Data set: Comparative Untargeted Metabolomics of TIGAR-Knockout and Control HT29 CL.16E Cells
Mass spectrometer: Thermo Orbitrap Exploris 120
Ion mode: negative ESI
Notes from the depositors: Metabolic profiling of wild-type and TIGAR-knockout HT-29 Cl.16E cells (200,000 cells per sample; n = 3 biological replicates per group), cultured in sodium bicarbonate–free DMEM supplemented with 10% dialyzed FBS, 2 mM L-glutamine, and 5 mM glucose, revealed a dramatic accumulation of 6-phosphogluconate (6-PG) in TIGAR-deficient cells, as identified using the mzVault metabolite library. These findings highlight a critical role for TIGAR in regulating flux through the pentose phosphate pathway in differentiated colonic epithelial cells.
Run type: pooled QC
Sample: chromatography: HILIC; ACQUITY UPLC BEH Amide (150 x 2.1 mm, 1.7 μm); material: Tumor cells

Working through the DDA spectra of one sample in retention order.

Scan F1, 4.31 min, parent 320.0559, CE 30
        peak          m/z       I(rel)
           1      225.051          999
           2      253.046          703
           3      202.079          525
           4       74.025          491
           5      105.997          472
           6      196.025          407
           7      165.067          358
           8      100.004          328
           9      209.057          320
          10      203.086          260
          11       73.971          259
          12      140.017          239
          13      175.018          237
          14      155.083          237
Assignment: The ion is C10H14N3O7S-. Likely class: Carboxylic acids and derivatives.
Fragment ions: m/z 253.046 C10H9N2O6- (loss of H5NOS) | m/z 225.051 C9H9N2O5- (loss of CH5NO2S) | m/z 209.057 C9H9N2O4- | m/z 196.025 C8H6NO5- | m/z 175.018 C5H7N2O3S- | m/z 165.067 C8H9N2O2- | m/z 155.083 C7H11N2O2- | m/z 140.017 C6H6NOS- | m/z 105.997 C2H4NO2S- | m/z 100.004 C3H2NO3- | m/z 74.025 C2H4NO2- | m/z 73.971 CNOS-

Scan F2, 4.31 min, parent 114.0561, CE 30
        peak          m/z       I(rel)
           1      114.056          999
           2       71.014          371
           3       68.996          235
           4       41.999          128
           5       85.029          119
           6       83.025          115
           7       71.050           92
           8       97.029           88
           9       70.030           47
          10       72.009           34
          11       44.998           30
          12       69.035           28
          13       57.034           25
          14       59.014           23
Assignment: The ion is C5H8NO2-.
Fragment ions: m/z 114.056 C5H8NO2- (precursor) | m/z 97.029 C5H5O2- (loss of NH3) | m/z 85.029 C4H5O2- (loss of CH3N) | m/z 72.009 C2H2NO2- (loss of C3H6) | m/z 71.050 C4H7O- (loss of HNCO) | m/z 71.014 C3H3O2- (loss of C2H5N) | m/z 70.030 C3H4NO- (loss of C2H4O) | m/z 69.035 C4H5O- (loss of CH3NO) | m/z 59.014 C2H3O2- (loss of C3H5N) | m/z 57.034 C3H5O- (loss of C2H3NO) | m/z 44.998 CHO2- (loss of C4H7N) | m/z 41.999 CNO- (loss of C4H8O)

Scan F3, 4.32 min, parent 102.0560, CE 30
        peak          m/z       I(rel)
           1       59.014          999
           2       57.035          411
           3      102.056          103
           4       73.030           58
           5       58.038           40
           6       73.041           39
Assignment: Likely formula C4H9NO2 ([M-H]-, ion C4H8NO2-).
Fragment ions: m/z 102.056 C4H8NO2- (precursor) | m/z 73.030 C3H5O2- (loss of CH3N) | m/z 59.014 C2H3O2- (loss of C2H5N) | m/z 57.035 C3H5O- (loss of CH3NO)
Candidates for C4H9NO2 [M-H]-, with the chance of each: gamma-Aminobutyric acid, NCCCC(=O)O (0.23) | not listed (0.77)

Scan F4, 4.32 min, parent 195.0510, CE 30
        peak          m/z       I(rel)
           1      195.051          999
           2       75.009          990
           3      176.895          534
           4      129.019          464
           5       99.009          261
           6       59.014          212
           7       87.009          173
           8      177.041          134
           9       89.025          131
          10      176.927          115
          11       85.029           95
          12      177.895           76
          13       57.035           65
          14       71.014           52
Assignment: Level 3: C6H12O7 | [M-H]- | Gluconic acid or isomer | OC(C(O)CO)C(O)C(O)C(=O)O.
Fragment ions: m/z 195.051 C6H11O7- (precursor) | m/z 177.041 C6H9O6- (loss of H2O) | m/z 129.019 C5H5O4- (loss of CH6O3) | m/z 99.009 C4H3O3- (loss of C2H8O4) | m/z 89.025 C3H5O3- | m/z 87.009 C3H3O3- | m/z 85.029 C4H5O2- | m/z 75.009 C2H3O3- | m/z 71.014 C3H3O2- | m/z 59.014 C2H3O2- | m/z 57.035 C3H5O-

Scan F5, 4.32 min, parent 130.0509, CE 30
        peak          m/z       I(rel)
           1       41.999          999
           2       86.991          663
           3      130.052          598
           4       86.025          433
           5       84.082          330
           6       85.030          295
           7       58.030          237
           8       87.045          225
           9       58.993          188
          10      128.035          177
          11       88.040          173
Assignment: The ion is C5H8NO3-.
Fragment ions: m/z 130.052 C5H8NO3- (precursor) | m/z 88.040 C3H6NO2- (loss of C2H2O) | m/z 87.045 C4H7O2- (loss of HNCO) | m/z 86.025 C3H4NO2- (loss of C2H4O) | m/z 85.030 C4H5O2- (loss of CH3NO) | m/z 58.030 C2H4NO- (loss of C3H4O2) | m/z 41.999 CNO- (loss of C4H8O2)

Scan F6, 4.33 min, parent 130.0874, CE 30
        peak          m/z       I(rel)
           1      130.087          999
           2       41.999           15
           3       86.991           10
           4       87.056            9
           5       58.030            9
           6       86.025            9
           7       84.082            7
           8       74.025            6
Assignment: The ion is C6H12NO2-.
Fragment ions: m/z 130.087 C6H12NO2- (precursor) | m/z 86.025 C3H4NO2- (loss of C3H8) | m/z 84.082 C5H10N- (loss of CH2O2) | m/z 74.025 C2H4NO2- (loss of C4H8) | m/z 58.030 C2H4NO- (loss of C4H8O) | m/z 41.999 CNO- (loss of C5H12O)

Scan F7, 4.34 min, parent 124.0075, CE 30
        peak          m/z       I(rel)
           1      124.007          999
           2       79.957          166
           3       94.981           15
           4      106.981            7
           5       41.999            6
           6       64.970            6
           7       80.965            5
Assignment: [M-H]- of Taurine (C2H7NO3S); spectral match. NCCS(=O)(=O)O.
Fragment ions: m/z 124.007 C2H6NO3S- (precursor) | m/z 106.981 C2H3O3S- (loss of NH3) | m/z 94.981 CH3O3S- (loss of CH3N) | m/z 80.965 HO3S- (loss of C2H5N) | m/z 64.970 HO2S- (loss of C2H5NO)

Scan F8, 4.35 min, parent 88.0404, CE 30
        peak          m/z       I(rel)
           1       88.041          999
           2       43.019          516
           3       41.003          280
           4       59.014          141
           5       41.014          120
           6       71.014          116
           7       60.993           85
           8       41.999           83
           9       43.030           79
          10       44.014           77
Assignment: Not annotated.

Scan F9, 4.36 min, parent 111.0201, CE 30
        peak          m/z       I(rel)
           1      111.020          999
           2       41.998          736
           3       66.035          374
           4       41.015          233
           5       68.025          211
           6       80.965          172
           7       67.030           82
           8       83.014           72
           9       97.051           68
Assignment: Likely formula C4H4N2O2 ([M-H]-, ion C4H3N2O2-).
Fragment ions: m/z 111.020 C4H3N2O2- (precursor) | m/z 67.030 C3H3N2- (loss of CO2) | m/z 41.998 CNO- (loss of C3H3NO)
Candidates for C4H4N2O2 [M-H]-, with the chance of each: Uracil, O=c1cc[nH]c(=O)[nH]1 (0.11) | 5-methylimidazole-2,4-dione, CC1=NC(=O)NC1=O (0.08) | not listed (0.81)

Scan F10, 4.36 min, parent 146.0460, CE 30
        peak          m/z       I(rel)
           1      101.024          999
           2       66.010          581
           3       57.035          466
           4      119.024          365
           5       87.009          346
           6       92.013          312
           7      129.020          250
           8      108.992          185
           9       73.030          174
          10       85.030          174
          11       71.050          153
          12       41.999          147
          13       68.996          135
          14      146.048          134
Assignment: The ion is C5H8NO4-.
Fragment ions: m/z 129.020 C5H5O4- (loss of NH3) | m/z 101.024 C4H5O3- (loss of CH3NO) | m/z 87.009 C3H3O3- (loss of C2H5NO) | m/z 85.030 C4H5O2- (loss of CH3NO2) | m/z 73.030 C3H5O2- (loss of C2H3NO2) | m/z 71.050 C4H7O- (loss of CHNO3) | m/z 57.035 C3H5O- (loss of C2H3NO3) | m/z 41.999 CNO-

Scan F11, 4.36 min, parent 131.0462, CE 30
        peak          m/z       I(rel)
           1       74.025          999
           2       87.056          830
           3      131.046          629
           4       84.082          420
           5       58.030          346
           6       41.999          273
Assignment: Likely formula C4H8N2O3 ([M-H]-, ion C4H7N2O3-).
Fragment ions: m/z 131.046 C4H7N2O3- (precursor) | m/z 87.056 C3H7N2O- (loss of CO2) | m/z 74.025 C2H4NO2- (loss of C2H3NO) | m/z 58.030 C2H4NO- (loss of C2H3NO2) | m/z 41.999 CNO- (loss of C3H7NO2)
Candidates for C4H8N2O3 [M-H]-, with the chance of each: Glycyl-glycine, NCC(=O)NCC(=O)O (0.42) | not listed (0.58)

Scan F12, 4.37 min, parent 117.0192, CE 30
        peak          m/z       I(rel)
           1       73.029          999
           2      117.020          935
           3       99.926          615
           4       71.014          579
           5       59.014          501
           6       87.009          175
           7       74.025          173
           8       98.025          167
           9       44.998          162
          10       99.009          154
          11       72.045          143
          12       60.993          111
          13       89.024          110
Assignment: The ion is C4H5O4-.
Fragment ions: m/z 117.020 C4H5O4- (precursor) | m/z 99.009 C4H3O3- (loss of H2O) | m/z 89.024 C3H5O3- (loss of CO) | m/z 87.009 C3H3O3- (loss of CH2O) | m/z 73.029 C3H5O2- (loss of CO2) | m/z 71.014 C3H3O2- (loss of CH2O2) | m/z 60.993 CHO3- (loss of C3H4O) | m/z 59.014 C2H3O2- (loss of C2H2O2) | m/z 44.998 CHO2- (loss of C3H4O2)

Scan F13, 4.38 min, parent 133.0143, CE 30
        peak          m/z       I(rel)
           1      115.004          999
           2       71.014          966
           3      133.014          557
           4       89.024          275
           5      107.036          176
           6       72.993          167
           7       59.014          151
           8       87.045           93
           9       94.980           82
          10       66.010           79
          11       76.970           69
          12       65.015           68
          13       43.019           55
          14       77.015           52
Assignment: The ion is C4H5O5-. Likely class: Hydroxy acids and derivatives.
Fragment ions: m/z 133.014 C4H5O5- (precursor) | m/z 115.004 C4H3O4- (loss of H2O) | m/z 89.024 C3H5O3- (loss of CO2) | m/z 72.993 C2HO3- (loss of C2H4O2) | m/z 71.014 C3H3O2- (loss of CH2O3) | m/z 59.014 C2H3O2- (loss of C2H2O3) | m/z 43.019 C2H3O- (loss of C2H2O4)

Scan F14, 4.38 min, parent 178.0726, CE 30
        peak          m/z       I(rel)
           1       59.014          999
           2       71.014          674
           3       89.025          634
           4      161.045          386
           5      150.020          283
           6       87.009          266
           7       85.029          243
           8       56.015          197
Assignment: Likely formula C6H13NO5 ([M-H]-, ion C6H12NO5-). Likely class: Organooxygen compounds.
Fragment ions: m/z 161.045 C6H9O5- (loss of NH3) | m/z 89.025 C3H5O3- (loss of C3H7NO2) | m/z 87.009 C3H3O3- (loss of C3H9NO2) | m/z 85.029 C4H5O2- (loss of C2H7NO3) | m/z 71.014 C3H3O2- | m/z 59.014 C2H3O2-
Candidates for C6H13NO5 [M-H]-, with the chance of each: 2-amino-6-(hydroxymethyl)oxane-3,4,5-triol, NC1OC(CO)C(O)C(O)C1O (0.18) | 2-amino-2,5-bis(hydroxymethyl)oxolane-3,4-diol, NC1(CO)OC(CO)C(O)C1O (0.12) | Glucosamine, NC1C(O)OC(CO)C(O)C1O (0.10) | 3-amino-3-deoxy-glucopyranose, NC1C(O)C(O)OC(CO)C1O (0.05) | not listed (0.55)

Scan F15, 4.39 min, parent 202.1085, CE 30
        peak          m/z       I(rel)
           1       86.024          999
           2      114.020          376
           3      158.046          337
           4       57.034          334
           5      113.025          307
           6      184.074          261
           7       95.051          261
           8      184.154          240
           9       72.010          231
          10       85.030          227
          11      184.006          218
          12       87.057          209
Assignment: The ion is C9H16NO4-.
Fragment ions: m/z 184.074 C9H12O4-• | m/z 158.046 C6H8NO4- (loss of C3H8) | m/z 114.020 C4H4NO3- (loss of C5H12O) | m/z 113.025 C5H5O3- (loss of C4H11NO) | m/z 95.051 C6H7O- | m/z 86.024 C3H4NO2- | m/z 85.030 C4H5O2- | m/z 72.010 C2H2NO2- | m/z 57.034 C3H5O-

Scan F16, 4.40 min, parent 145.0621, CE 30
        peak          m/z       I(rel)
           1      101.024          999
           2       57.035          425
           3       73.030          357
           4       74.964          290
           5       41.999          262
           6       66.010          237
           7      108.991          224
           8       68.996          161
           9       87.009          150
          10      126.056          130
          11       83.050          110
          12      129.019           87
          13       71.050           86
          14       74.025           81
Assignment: Likely formula C5H10N2O3 ([M-H]-, ion C5H9N2O3-). Likely class: Carboxylic acids and derivatives.
Fragment ions: m/z 101.024 C4H5O3- (loss of CH4N2) | m/z 87.009 C3H3O3- (loss of C2H6N2) | m/z 74.025 C2H4NO2- (loss of C3H5NO) | m/z 73.030 C3H5O2- (loss of C2H4N2O) | m/z 71.050 C4H7O- (loss of CH2N2O2) | m/z 57.035 C3H5O- (loss of C2H4N2O2) | m/z 41.999 CNO-

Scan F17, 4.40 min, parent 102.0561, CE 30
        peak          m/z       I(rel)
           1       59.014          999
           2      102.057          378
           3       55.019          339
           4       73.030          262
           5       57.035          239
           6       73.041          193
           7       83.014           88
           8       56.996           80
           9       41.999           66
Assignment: Likely formula C4H9NO2 ([M-H]-, ion C4H8NO2-).
Fragment ions: m/z 102.057 C4H8NO2- (precursor) | m/z 73.030 C3H5O2- (loss of CH3N) | m/z 59.014 C2H3O2- (loss of C2H5N) | m/z 57.035 C3H5O- (loss of CH3NO) | m/z 55.019 C3H3O- (loss of CH5NO) | m/z 41.999 CNO- (loss of C3H8O)
Candidates for C4H9NO2 [M-H]-, with the chance of each: gamma-Aminobutyric acid, NCCCC(=O)O (0.44) | not listed (0.56)

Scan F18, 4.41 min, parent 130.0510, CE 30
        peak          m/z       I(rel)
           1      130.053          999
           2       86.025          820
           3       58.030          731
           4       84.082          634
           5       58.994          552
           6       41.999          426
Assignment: The ion is C5H8NO3-.
Fragment ions: m/z 86.025 C3H4NO2- (loss of C2H4O) | m/z 58.030 C2H4NO- (loss of C3H4O2) | m/z 41.999 CNO- (loss of C4H8O2)

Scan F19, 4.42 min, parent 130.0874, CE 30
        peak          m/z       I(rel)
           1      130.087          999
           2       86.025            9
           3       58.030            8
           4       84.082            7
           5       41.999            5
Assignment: The ion is C6H12NO2-.
Fragment ions: m/z 130.087 C6H12NO2- (precursor) | m/z 86.025 C3H4NO2- (loss of C3H8) | m/z 84.082 C5H10N- (loss of CH2O2) | m/z 58.030 C2H4NO- (loss of C4H8O) | m/z 41.999 CNO- (loss of C5H12O)

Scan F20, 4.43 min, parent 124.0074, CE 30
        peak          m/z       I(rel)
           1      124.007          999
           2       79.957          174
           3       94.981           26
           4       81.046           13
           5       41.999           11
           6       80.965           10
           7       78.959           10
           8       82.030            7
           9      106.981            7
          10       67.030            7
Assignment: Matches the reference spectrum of Taurine. Formula C2H7NO3S, ion [M-H]-, structure S(=O)(=O)(O)CCN. (Organic sulfonic acids and derivatives).
Fragment ions: m/z 124.007 C2H6NO3S- (precursor) | m/z 106.981 C2H3O3S- (loss of NH3) | m/z 94.981 CH3O3S- (loss of CH3N) | m/z 80.965 HO3S- (loss of C2H5N)

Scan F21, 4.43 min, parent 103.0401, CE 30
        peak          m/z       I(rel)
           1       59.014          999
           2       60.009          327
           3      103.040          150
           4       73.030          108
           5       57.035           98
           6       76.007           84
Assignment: The ion is C4H7O3-.
Fragment ions: m/z 103.040 C4H7O3- (precursor) | m/z 73.030 C3H5O2- (loss of CH2O) | m/z 59.014 C2H3O2- (loss of C2H4O) | m/z 57.035 C3H5O- (loss of CH2O2)

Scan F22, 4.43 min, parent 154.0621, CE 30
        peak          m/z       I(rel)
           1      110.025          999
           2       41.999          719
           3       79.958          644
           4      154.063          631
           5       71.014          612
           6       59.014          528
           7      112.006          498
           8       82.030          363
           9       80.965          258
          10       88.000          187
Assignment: The ion is C6H8N3O2-.
Fragment ions: m/z 154.063 C6H8N3O2- (precursor) | m/z 110.025 C5H4NO2- (loss of CH4N2) | m/z 82.030 C4H4NO- (loss of C2H4N2O) | m/z 71.014 C3H3O2- (loss of C3H5N3) | m/z 59.014 C2H3O2- (loss of C4H5N3) | m/z 41.999 CNO-

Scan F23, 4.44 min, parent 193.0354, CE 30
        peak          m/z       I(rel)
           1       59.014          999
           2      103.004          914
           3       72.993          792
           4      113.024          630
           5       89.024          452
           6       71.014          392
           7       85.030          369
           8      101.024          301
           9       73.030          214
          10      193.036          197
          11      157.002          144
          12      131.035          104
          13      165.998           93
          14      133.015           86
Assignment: The ion is C6H9O7-. Likely class: Organooxygen compounds.
Fragment ions: m/z 193.036 C6H9O7- (precursor) | m/z 133.015 C4H5O5- (loss of C2H4O2) | m/z 131.035 C5H7O4- (loss of CH2O3) | m/z 113.024 C5H5O3- (loss of CH4O4) | m/z 103.004 C3H3O4- (loss of C3H6O3) | m/z 101.024 C4H5O3- (loss of C2H4O4) | m/z 89.024 C3H5O3- | m/z 85.030 C4H5O2- | m/z 73.030 C3H5O2- | m/z 72.993 C2HO3- | m/z 71.014 C3H3O2- | m/z 59.014 C2H3O2-

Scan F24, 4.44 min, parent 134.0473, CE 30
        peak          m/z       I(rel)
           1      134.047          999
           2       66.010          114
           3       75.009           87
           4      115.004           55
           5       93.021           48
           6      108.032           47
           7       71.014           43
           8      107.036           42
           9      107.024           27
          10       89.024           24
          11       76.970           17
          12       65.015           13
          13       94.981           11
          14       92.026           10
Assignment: The ion is C5H4N5-.
Fragment ions: m/z 134.047 C5H4N5- (precursor) | m/z 107.036 C4H3N4- (loss of HCN) | m/z 92.026 C4H2N3- (loss of CH2N2) | m/z 65.015 C3HN2- (loss of C2H3N3)

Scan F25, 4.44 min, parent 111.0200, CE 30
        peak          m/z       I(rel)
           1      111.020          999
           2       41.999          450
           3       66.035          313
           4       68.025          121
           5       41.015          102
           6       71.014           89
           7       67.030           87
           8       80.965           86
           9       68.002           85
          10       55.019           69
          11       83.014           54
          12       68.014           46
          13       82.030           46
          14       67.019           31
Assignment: Likely formula C4H4N2O2 ([M-H]-, ion C4H3N2O2-).
Fragment ions: m/z 111.020 C4H3N2O2- (precursor) | m/z 71.014 C3H3O2- (loss of CN2) | m/z 68.014 C3H2NO- (loss of HNCO) | m/z 68.002 C2N2O-• | m/z 67.030 C3H3N2- (loss of CO2) | m/z 55.019 C3H3O- (loss of CN2O) | m/z 41.999 CNO- (loss of C3H3NO)
Candidates for C4H4N2O2 [M-H]-, with the chance of each: Uracil, O=c1cc[nH]c(=O)[nH]1 (0.11) | 5-methylimidazole-2,4-dione, CC1=NC(=O)NC1=O (0.08) | not listed (0.81)

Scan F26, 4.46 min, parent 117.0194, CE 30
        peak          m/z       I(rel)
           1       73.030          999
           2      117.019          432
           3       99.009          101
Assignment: The ion is C4H5O4-.
Fragment ions: m/z 117.019 C4H5O4- (precursor) | m/z 99.009 C4H3O3- (loss of H2O) | m/z 73.030 C3H5O2- (loss of CO2)

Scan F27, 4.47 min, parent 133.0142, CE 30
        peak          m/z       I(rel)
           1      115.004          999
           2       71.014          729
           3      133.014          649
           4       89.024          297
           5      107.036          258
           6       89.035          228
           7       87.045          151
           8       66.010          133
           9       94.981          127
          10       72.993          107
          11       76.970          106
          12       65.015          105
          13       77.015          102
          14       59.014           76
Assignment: The ion is C4H5O5-. Likely class: Hydroxy acids and derivatives.
Fragment ions: m/z 133.014 C4H5O5- (precursor) | m/z 115.004 C4H3O4- (loss of H2O) | m/z 89.024 C3H5O3- (loss of CO2) | m/z 72.993 C2HO3- (loss of C2H4O2) | m/z 71.014 C3H3O2- (loss of CH2O3) | m/z 59.014 C2H3O2- (loss of C2H2O3)

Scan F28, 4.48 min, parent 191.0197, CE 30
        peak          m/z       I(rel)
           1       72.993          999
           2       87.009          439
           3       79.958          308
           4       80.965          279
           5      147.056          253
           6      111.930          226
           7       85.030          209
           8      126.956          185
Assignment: The ion is C6H7O7-.
Fragment ions: m/z 87.009 C3H3O3- | m/z 85.030 C4H5O2- | m/z 72.993 C2HO3-

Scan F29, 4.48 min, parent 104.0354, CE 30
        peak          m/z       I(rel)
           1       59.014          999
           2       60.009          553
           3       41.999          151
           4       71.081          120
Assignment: Likely formula C3H7NO3 ([M-H]-, ion C3H6NO3-).
Fragment ions: m/z 60.009 CH2NO2- (loss of C2H4O) | m/z 59.014 C2H3O2- (loss of CH3NO) | m/z 41.999 CNO- (loss of C2H6O2)

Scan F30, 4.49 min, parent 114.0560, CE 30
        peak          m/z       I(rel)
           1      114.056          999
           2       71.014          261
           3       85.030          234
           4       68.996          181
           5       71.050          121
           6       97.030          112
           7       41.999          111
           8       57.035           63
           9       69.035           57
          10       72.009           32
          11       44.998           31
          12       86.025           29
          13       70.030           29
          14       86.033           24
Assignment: The ion is C5H8NO2-.
Fragment ions: m/z 114.056 C5H8NO2- (precursor) | m/z 97.030 C5H5O2- (loss of NH3) | m/z 86.025 C3H4NO2- (loss of C2H4) | m/z 85.030 C4H5O2- (loss of CH3N) | m/z 72.009 C2H2NO2- (loss of C3H6) | m/z 71.050 C4H7O- (loss of HNCO) | m/z 71.014 C3H3O2- (loss of C2H5N) | m/z 70.030 C3H4NO- (loss of C2H4O) | m/z 69.035 C4H5O- (loss of CH3NO) | m/z 57.035 C3H5O- (loss of C2H3NO) | m/z 44.998 CHO2- (loss of C4H7N) | m/z 41.999 CNO- (loss of C4H8O)

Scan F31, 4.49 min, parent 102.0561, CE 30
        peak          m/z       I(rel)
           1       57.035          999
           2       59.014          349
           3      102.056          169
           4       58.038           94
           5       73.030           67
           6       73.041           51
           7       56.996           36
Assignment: The ion is C4H8NO2-. May be an in-source fragment.
Fragment ions: m/z 102.056 C4H8NO2- (precursor) | m/z 73.030 C3H5O2- (loss of CH3N) | m/z 59.014 C2H3O2- (loss of C2H5N) | m/z 57.035 C3H5O- (loss of CH3NO)

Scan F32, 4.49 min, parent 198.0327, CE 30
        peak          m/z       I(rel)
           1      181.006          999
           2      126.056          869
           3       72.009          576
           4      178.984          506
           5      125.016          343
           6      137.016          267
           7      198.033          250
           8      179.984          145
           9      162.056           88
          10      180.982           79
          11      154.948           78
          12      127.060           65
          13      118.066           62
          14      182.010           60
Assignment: Likely formula C9H10ClNO2 ([M-H]-, ion C9H9ClNO2-). Likely class: Carboxylic acids and derivatives.
Fragment ions: m/z 198.033 C9H9ClNO2- (precursor) | m/z 181.006 C9H6ClO2- (loss of NH3) | m/z 162.056 C9H8NO2- (loss of HCl) | m/z 137.016 C8H6Cl- (loss of CH3NO2) | m/z 126.056 C6H8NO2- (loss of C3HCl) | m/z 125.016 C7H6Cl- (loss of C2H3NO2) | m/z 118.066 C8H8N- (loss of CHClO2) | m/z 72.009 C2H2NO2-
Candidates for C9H10ClNO2 [M-H]-, with the chance of each: 2-Chloro-phenylalanine, NC(Cc1ccccc1Cl)C(=O)O (0.59) | 3-chloro-phenylalanine, NC(Cc1cccc(Cl)c1)C(=O)O (0.04) | not listed (0.37)

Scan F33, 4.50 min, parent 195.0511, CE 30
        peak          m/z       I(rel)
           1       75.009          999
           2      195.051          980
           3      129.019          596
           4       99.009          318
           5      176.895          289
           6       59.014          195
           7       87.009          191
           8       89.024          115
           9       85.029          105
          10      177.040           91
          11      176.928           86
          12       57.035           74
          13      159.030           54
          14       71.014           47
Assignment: Tentative: Gluconic acid (C6H12O7, [M-H]-), O=C(O)C(O)C(O)C(O)C(O)CO, or a close isomer.
Fragment ions: m/z 195.051 C6H11O7- (precursor) | m/z 177.040 C6H9O6- (loss of H2O) | m/z 159.030 C6H7O5- (loss of 2 H2O) | m/z 129.019 C5H5O4- (loss of CH6O3) | m/z 99.009 C4H3O3- (loss of C2H8O4) | m/z 89.024 C3H5O3- | m/z 87.009 C3H3O3- | m/z 85.029 C4H5O2- | m/z 75.009 C2H3O3- | m/z 71.014 C3H3O2- | m/z 59.014 C2H3O2- | m/z 57.035 C3H5O-
